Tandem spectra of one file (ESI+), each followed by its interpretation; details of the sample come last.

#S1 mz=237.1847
55.0550:25 C4H7+;
67.0550:21 C5H7+;
69.0342:35 C4H5O+;
69.0706:13 C5H9+;
71.0499:67 C4H7O+;
79.0549:23 C6H7+;
81.0705:69 C6H9+;
83.0498:17 C5H7O+;
91.0546:14 C7H7+;
93.0704:35 C7H9+;
95.0496:14 C6H7O+;
95.0860:30 C7H11+;
99.0808:19 C6H11O+;
105.0703:37 C8H9+;
107.0859:37 C8H11+;
109.0651:29 C7H9O+;
109.1014:30 C8H13+;
119.0854:15 C9H11+;
121.1013:21 C9H13+;
123.0805:9 C8H11O+;
123.1169:24 C9H15+;
125.0961:14 C8H13O+;
127.1118:73 C8H15O+;
131.0856:12;
133.1012:65 C10H13+;
135.1168:12 C10H15+;
139.1116:11 C9H15O+;
143.1068:10 C8H15O2+;
145.1013:29;
147.1170:9 C11H15+;
151.1117:100 C10H15O+;
155.1065:25 C9H15O2+;
159.1165:16 C12H15+;
201.1638:13 C15H21+;
219.1737:16 C15H23O+;
237.1850:28 C15H25O2+ precursor
Interpretation: Ion formula C15H25O2+; adduct and structure open. Confidence 1.00. Collision energy 27.5.

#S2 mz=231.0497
53.0394:10 C4H5+;
55.0186:3;
57.0342:2;
67.0549:2;
68.9978:4;
69.0342:100 C4H5O+;
69.8810:6;
71.0498:7 C4H7O+;
79.0548:2;
81.0341:48 C5H5O+;
81.0707:2;
85.0290:31 C4H5O2+;
87.0082:17 C3H3O3+;
91.0548:5 C7H7+;
93.0703:4;
95.0860:3;
97.0289:24 C5H5O2+;
99.0445:19 C5H7O2+;
105.0185:3;
105.0702:5;
107.0860:4;
109.0287:17 C6H5O2+;
117.0702:2;
119.0858:5;
127.0391:24 C6H7O3+;
129.0698:3;
133.1009:3;
142.0775:3;
143.0858:5;
145.0493:3;
145.1012:3;
157.1009:5;
171.1167:2;
185.1330:5;
213.1275:2;
231.0489:4 C9H11O7+ precursor
Interpretation: Ion formula C9H11O7+; adduct and structure open. Confidence 0.99. Collision energy 27.5.
Ranked candidates: 44% O=C(O)CC(=O)OCC1OC(O)C(O)C(O)C1O as [M+H-2H2O]+ | 5% O=C1CC(=O)OC2C(O)C(O)OC(CO1)C2O as [M+H-H2O]+ | 51% something else

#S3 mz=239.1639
57.0706:4;
67.0549:2;
69.0705:2;
79.0548:4;
81.0706:5 C6H9+;
89.0602:3;
93.0702:3;
95.0859:4;
99.0444:100 C5H7O2+;
105.0699:3;
109.1015:2;
119.0859:3;
121.0651:5 C8H9O+;
121.1011:4;
133.0650:9;
147.0803:13;
149.0962:3;
189.1275:14 C13H17O+;
221.1531:2;
239.1629:8 C14H23O3+ precursor
Interpretation: Ion formula C14H23O3+; adduct and structure open. Confidence 1.00. Collision energy 27.5.

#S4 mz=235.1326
57.0707:8 C4H9+;
67.0550:10 C5H7+;
79.0548:28 C6H7+;
81.0705:44 C6H9+;
83.0498:6 C5H7O+;
91.0547:23 C7H7+;
93.0703:42 C7H9+;
95.0496:12 C6H7O+;
95.0860:8 C7H11+;
97.0652:10 C6H9O+;
105.0702:25 C8H9+;
107.0495:10 C7H7O+;
107.0858:12 C8H11+;
109.0651:31 C7H9O+;
119.0857:17 C9H11+;
121.0649:100 C8H9O+;
127.0754:12 C7H11O2+;
131.0855:6 C10H11+;
133.0649:6 C9H9O+;
133.1013:7 C10H13+;
135.0803:8 C9H11O+;
137.0595:5 C8H9O2+;
139.0754:5 C8H11O2+;
142.0779:6;
143.0854:11 C11H11+;
145.1009:7 C11H13+;
147.0805:5 C10H11O+;
147.1167:15 C11H15+;
157.1011:16 C12H13+;
171.1167:17 C13H15+;
175.1116:25 C12H15O+;
181.1012:5 C14H13+;
189.1272:22 C13H17O+;
199.1116:25 C14H15O+;
217.1222:40 C14H17O2+;
235.1330:22 C14H19O3+ precursor
Interpretation: Ion formula C14H19O3+; adduct and structure open. Confidence 1.00. Collision energy 27.5.

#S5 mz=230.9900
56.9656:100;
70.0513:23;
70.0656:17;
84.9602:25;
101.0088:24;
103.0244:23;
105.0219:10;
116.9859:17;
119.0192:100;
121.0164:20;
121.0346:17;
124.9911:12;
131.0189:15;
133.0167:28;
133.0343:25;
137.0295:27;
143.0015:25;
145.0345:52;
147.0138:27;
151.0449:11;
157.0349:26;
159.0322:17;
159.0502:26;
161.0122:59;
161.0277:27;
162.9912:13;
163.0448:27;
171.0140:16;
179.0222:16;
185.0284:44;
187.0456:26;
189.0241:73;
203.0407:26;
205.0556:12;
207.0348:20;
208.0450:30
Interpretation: Unknown. Collision energy 27.5.

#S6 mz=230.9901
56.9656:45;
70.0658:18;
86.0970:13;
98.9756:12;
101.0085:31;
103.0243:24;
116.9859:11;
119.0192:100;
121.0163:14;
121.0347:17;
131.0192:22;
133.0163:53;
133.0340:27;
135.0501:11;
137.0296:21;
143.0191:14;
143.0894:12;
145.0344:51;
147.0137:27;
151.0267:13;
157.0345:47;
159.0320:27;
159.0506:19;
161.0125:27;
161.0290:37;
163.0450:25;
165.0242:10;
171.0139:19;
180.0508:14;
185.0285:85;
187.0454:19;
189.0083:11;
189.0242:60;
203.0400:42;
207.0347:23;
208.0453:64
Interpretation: Not annotated. Collision energy 27.5.

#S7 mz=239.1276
53.0393:23 C4H5+;
55.0551:23 C4H7+;
67.0549:23 C5H7+;
69.0342:69 C4H5O+;
69.0705:15 C5H9+;
79.0548:33 C6H7+;
81.0341:49 C5H5O+;
81.0704:50 C6H9+;
83.0497:31 C5H7O+;
91.0548:75 C7H7+;
93.0704:83 C7H9+;
95.0497:23 C6H7O+;
95.0860:17 C7H11+;
105.0702:50 C8H9+;
107.0858:60 C8H11+;
109.0651:50 C7H9O+;
109.1015:13 C8H13+;
119.0493:40 C8H7O+;
119.0856:25 C9H11+;
121.0650:36 C8H9O+;
123.0806:32 C8H11O+;
133.1012:77 C10H13+;
135.0802:17 C9H11O+;
137.0596:29 C8H9O2+;
137.0960:21 C9H13O+;
138.1037:17;
147.0440:91;
147.1164:20 C11H15+;
155.0338:15 C7H7O4+;
161.0961:59 C11H13O+;
165.0546:95 C9H9O3+;
175.1118:67 C12H15O+;
179.1066:100 C11H15O2+;
193.1225:23 C12H17O2+;
203.1062:28 C13H15O2+;
239.1275:93 C13H19O4+ precursor
Interpretation: Ion C13H19O4+, likely [M+H]+ of C13H18O4; structure open. Confidence 0.74. Collision energy 27.5.

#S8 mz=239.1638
55.0186:4;
55.0551:4 C4H7+;
57.0707:16 C4H9+;
67.0549:6 C5H7+;
69.0705:6 C5H9+;
71.0497:3;
79.0550:4 C6H7+;
81.0704:10 C6H9+;
83.0861:2;
85.0288:2;
85.0654:8 C5H9O+;
93.0702:4;
95.0496:7 C6H7O+;
95.0859:13 C7H11+;
97.0652:4 C6H9O+;
105.0704:4 C8H9+;
107.0856:4;
109.0650:33 C7H9O+;
109.1014:6 C8H13+;
119.0856:7 C9H11+;
123.0805:19 C8H11O+;
133.1007:2;
137.0959:3;
161.1325:5 C12H17+;
165.0906:4;
179.1428:100 C12H19O+;
193.1588:10 C13H21O+;
221.1534:7 C14H21O2+;
239.1631:26 C14H23O3+ precursor
Interpretation: Ion C14H23O3+, likely [M+H]+ of C14H22O3; structure open. Confidence 0.96. Collision energy 27.5.
Ranked candidates for C14H22O3 [M+H]+: 30% 3,4-Dimethyl-5-pentyl-2-furanpropanoic acid, CCCCCc1oc(CCC(=O)O)c(C)c1C | 4% 2-(4-ethyl-2-oxo-3-pentylcyclopent-3-en-1-yl)acetic acid, CCCCCC1=C(CC)CC(CC(=O)O)C1=O | 66% something else

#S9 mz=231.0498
53.0394:11 C4H5+;
57.0341:4 C3H5O+;
67.0549:5 C5H7+;
69.0343:100 C4H5O+;
71.0499:8 C4H7O+;
79.0548:4 C6H7+;
81.0341:44 C5H5O+;
81.0704:8 C6H9+;
85.0290:43 C4H5O2+;
87.0083:15 C3H3O3+;
91.0546:7 C7H7+;
93.0704:5;
95.0860:4;
97.0288:24 C5H5O2+;
99.0445:23 C5H7O2+;
105.0184:4 C3H5O4+;
105.0700:9;
109.0288:17 C6H5O2+;
119.0859:6;
127.0391:20 C6H7O3+;
128.0623:4;
129.0701:4;
131.0855:5;
133.1012:6;
143.0857:7;
145.0494:4;
145.1012:8;
157.1013:10;
159.1170:4;
161.0967:4;
171.1168:6;
175.1116:4;
185.1325:8;
213.1276:5;
213.1645:5;
231.0467:4
Interpretation: Ion formula C9H11O7+; adduct and structure open. Confidence 0.99. Collision energy 27.5.
Ranked candidates: 44% O=C(O)CC(=O)OCC1OC(O)C(O)C(O)C1O as [M+H-2H2O]+ | 5% O=C1CC(=O)OC2C(O)C(O)OC(CO1)C2O as [M+H-H2O]+ | 51% something else

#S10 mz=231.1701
55.0551:11 C4H7+;
72.0815:100 C4H10N+;
86.0970:6 C5H12N+;
132.1019:4;
231.1703:3 C11H23N2O3+ precursor
Interpretation: Ion C11H23N2O3+, likely [M+H]+ of C11H22N2O3; structure open. Likely class: Carboxylic acids and derivatives. Confidence 1.00. Collision energy 27.5.
Ranked candidates for C11H22N2O3 [M+H]+: 8% Valylleucine, CC(C)CC(NC(=O)C(N)C(C)C)C(=O)O | 5% ValylIsoleucine, CCC(C)C(NC(=O)C(N)C(C)C)C(=O)O | 87% something else

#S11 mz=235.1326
55.0551:10 C4H7+;
57.0707:22 C4H9+;
67.0549:18 C5H7+;
69.0707:10 C5H9+;
79.0549:40 C6H7+;
81.0705:67 C6H9+;
91.0547:28 C7H7+;
93.0704:45 C7H9+;
95.0497:19 C6H7O+;
95.0860:17 C7H11+;
97.0652:20 C6H9O+;
105.0702:47 C8H9+;
107.0496:11 C7H7O+;
107.0857:25 C8H11+;
109.0651:40 C7H9O+;
119.0857:26 C9H11+;
121.0649:100 C8H9O+;
127.0754:16 C7H11O2+;
129.0701:12 C10H9+;
131.0855:11 C10H11+;
133.1011:17 C10H13+;
135.0805:16 C9H11O+;
137.0597:9 C8H9O2+;
142.0777:11 C11H10+•;
143.0855:23 C11H11+;
145.1012:11 C11H13+;
147.0804:12 C10H11O+;
147.1167:22 C11H15+;
157.1013:28 C12H13+;
171.1166:25 C13H15+;
175.1116:35 C12H15O+;
179.1065:13 C11H15O2+;
189.1272:32 C13H17O+;
199.1116:32 C14H15O+;
217.1221:65 C14H17O2+;
235.1329:39 C14H19O3+ precursor
Interpretation: Ion formula C14H19O3+; adduct and structure open. Confidence 1.00. Collision energy 27.5.

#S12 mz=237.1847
55.0551:22 C4H7+;
67.0550:30 C5H7+;
69.0342:39 C4H5O+;
69.0706:27 C5H9+;
71.0499:60 C4H7O+;
79.0548:24 C6H7+;
81.0705:74 C6H9+;
83.0861:10 C6H11+;
91.0548:21 C7H7+;
93.0704:40 C7H9+;
95.0496:17 C6H7O+;
95.0860:35 C7H11+;
97.0654:18 C6H9O+;
99.0808:19 C6H11O+;
105.0702:41 C8H9+;
107.0859:42 C8H11+;
109.0650:33 C7H9O+;
109.1015:54 C8H13+;
119.0856:23 C9H11+;
121.1013:28 C9H13+;
123.0807:10 C8H11O+;
123.1168:24 C9H15+;
125.0961:15 C8H13O+;
127.1119:61 C8H15O+;
131.0855:11;
133.1013:52 C10H13+;
135.1168:19 C10H15+;
143.1063:12 C8H15O2+;
145.1011:31;
147.1164:11 C11H15+;
151.1117:100 C10H15O+;
155.1066:25 C9H15O2+;
159.1169:14 C12H15+;
201.1637:12 C15H21+;
219.1740:18 C15H23O+;
237.1852:37 C15H25O2+ precursor
Interpretation: Ion formula C15H25O2+; adduct and structure open. Confidence 1.00. Collision energy 27.5.

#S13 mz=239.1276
67.0550:10 C5H7+;
69.0342:5 C4H5O+;
69.0707:9 C5H9+;
71.0499:5 C4H7O+;
79.0548:15 C6H7+;
81.0705:71 C6H9+;
83.0497:29 C5H7O+;
85.0655:7 C5H9O+;
91.0547:16 C7H7+;
93.0703:21 C7H9+;
95.0495:10 C6H7O+;
95.0857:7 C7H11+;
97.0652:21 C6H9O+;
105.0704:11 C8H9+;
107.0495:7 C7H7O+;
107.0858:9 C8H11+;
109.0651:29 C7H9O+;
109.1017:8 C8H13+;
119.0856:6 C9H11+;
121.0650:9 C8H9O+;
127.0754:9 C7H11O2+;
133.1011:17 C10H13+;
135.0807:6 C9H11O+;
137.0597:42 C8H9O2+;
137.0961:8 C9H13O+;
145.1009:6 C11H13+;
155.0702:5 C8H11O3+;
161.0961:8 C11H13O+;
173.0956:15 C12H13O+;
175.1120:11 C12H15O+;
179.1065:15 C11H15O2+;
191.1065:13 C12H15O2+;
193.1223:10 C12H17O2+;
203.1063:11 C13H15O2+;
221.1171:23 C13H17O3+;
239.1275:100 C13H19O4+ precursor
Interpretation: Ion C13H19O4+, likely [M+H]+ of C13H18O4; structure open. Confidence 0.75. Collision energy 27.5.

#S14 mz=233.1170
67.0549:16 C5H7+;
69.0342:17 C4H5O+;
79.0549:24 C6H7+;
81.0705:19 C6H9+;
91.0547:38 C7H7+;
93.0703:31 C7H9+;
95.0496:21 C6H7O+;
99.0446:13 C5H7O2+;
105.0702:59 C8H9+;
107.0494:12 C7H7O+;
107.0858:14 C8H11+;
117.0701:34 C9H9+;
119.0493:81 C8H7O+;
119.0857:26 C9H11+;
121.0649:25 C8H9O+;
129.0700:18 C10H9+;
130.0777:12 C10H10+•;
131.0856:38 C10H11+;
133.0648:12 C9H9O+;
133.1011:17 C10H13+;
143.0854:17 C11H11+;
144.0934:11 C11H12+•;
145.0648:23 C10H9O+;
145.1011:100 C11H13+;
159.0808:13 C11H11O+;
159.1167:53 C12H15+;
163.1118:16 C11H15O+;
169.1012:23 C13H13+;
173.0961:81 C12H13O+;
173.1320:10;
187.1116:96 C13H15O+;
191.1061:11 C12H15O2+;
197.0960:20 C14H13O+;
205.1221:16 C13H17O2+;
215.1065:71 C14H15O2+;
233.1169:55 C14H17O3+ precursor
Interpretation: Ion formula C14H17O3+; adduct and structure open. Confidence 1.00. Collision energy 27.5.

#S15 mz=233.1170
67.0548:4 C5H7+;
69.0342:4 C4H5O+;
79.0549:12 C6H7+;
81.0705:8 C6H9+;
91.0547:15 C7H7+;
93.0703:11 C7H9+;
95.0496:7 C6H7O+;
105.0702:26 C8H9+;
107.0494:10 C7H7O+;
107.0860:5 C8H11+;
109.0652:4 C7H9O+;
117.0700:12 C9H9+;
119.0492:13 C8H7O+;
119.0856:9 C9H11+;
121.0649:11 C8H9O+;
129.0697:5 C10H9+;
130.0777:7;
131.0856:11 C10H11+;
133.0649:5 C9H9O+;
133.1012:4 C10H13+;
143.0854:6 C11H11+;
145.0646:7 C10H9O+;
145.1011:49 C11H13+;
147.1167:6;
158.0726:6;
159.0805:4 C11H11O+;
159.1168:13 C12H15+;
163.1116:17 C11H15O+;
169.1010:8 C13H13+;
173.0960:100 C12H13O+;
179.0853:4;
187.1115:28 C13H15O+;
197.0959:10;
205.1218:4 C13H17O2+;
215.1065:25 C14H15O2+;
233.1169:19 C14H17O3+ precursor
Interpretation: Level 3: related to the [M+H]+ ion of Leucodin, CC1=C2C(=O)CC(C)=C2C2OC(=O)C(C)C2CC1, with -CH2 (-14.0157 Da). (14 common, 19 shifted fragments) Formula C14H16O3, [M+H]+. Likely change: one CH2 fewer (demethylated form or lower homolog). The link is tentative. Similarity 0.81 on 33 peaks. Collision energy 27.5.

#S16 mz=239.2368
55.0551:26 C4H7+;
57.0707:100 C4H9+;
67.0550:54 C5H7+;
69.0706:26 C5H9+;
71.0863:63 C5H11+;
72.0452:3;
79.0548:5 C6H7+;
81.0705:57 C6H9+;
83.0861:29 C6H11+;
85.0654:3;
85.1018:32 C6H13+;
93.0705:3;
95.0860:78 C7H11+;
97.1016:14 C7H13+;
109.1014:26 C8H13+;
123.1169:10 C9H15+;
137.1324:2;
239.2362:2 C16H31O+ precursor
Interpretation: Ion formula C16H31O+; adduct and structure open. Likely class: Fatty Acyls. Confidence 1.00. Collision energy 27.5.

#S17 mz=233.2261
55.0550:14 C4H7+;
57.0706:3;
67.0550:100 C5H7+;
69.0706:14 C5H9+;
79.0548:26 C6H7+;
81.0705:100 C6H9+;
83.0861:9 C6H11+;
91.0548:9 C7H7+;
93.0704:30 C7H9+;
95.0496:4;
95.0860:89 C7H11+;
97.1015:6 C7H13+;
105.0702:4 C8H9+;
107.0858:19 C8H11+;
109.1014:41 C8H13+;
117.0700:2;
119.0856:3;
121.1013:23 C9H13+;
123.1170:16 C9H15+;
131.0856:4;
133.1016:2;
135.1168:23 C10H15+;
137.1323:10 C10H17+;
145.1011:2;
149.0962:3;
149.1322:11 C11H17+;
151.1481:7 C11H19+;
159.1168:2;
163.1483:3;
177.1639:3;
178.0625:2;
215.1791:3;
233.2263:76 C17H29+ precursor
Interpretation: Ion formula C17H29+; adduct and structure open. Confidence 1.00. Collision energy 27.5.
Ranked candidates for C17H30O [M+H-H2O]+: 11% heptadeca-7,9,12-trien-6-ol, CCCCC=CCC=CC=CC(O)CCCCC | 4% C=CCCCCCC(O)C=CC=CCCCCC (in silico) | 85% something else

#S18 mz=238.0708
53.0394:4;
88.0398:7 C3H6NO2+;
95.0496:6 C6H7O+;
105.0338:100 C7H5O+
Interpretation: Ion formula C11H12NO5+; adduct and structure open. Likely class: Carboxylic acids and derivatives. Confidence 1.00. Collision energy 27.5.

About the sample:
Species named by the depositors: Opuntia dillenii
Instrument: Q Exactive
Project: Reference metabolome of Opuntia dillenii, several tissues, redundant spectra removed
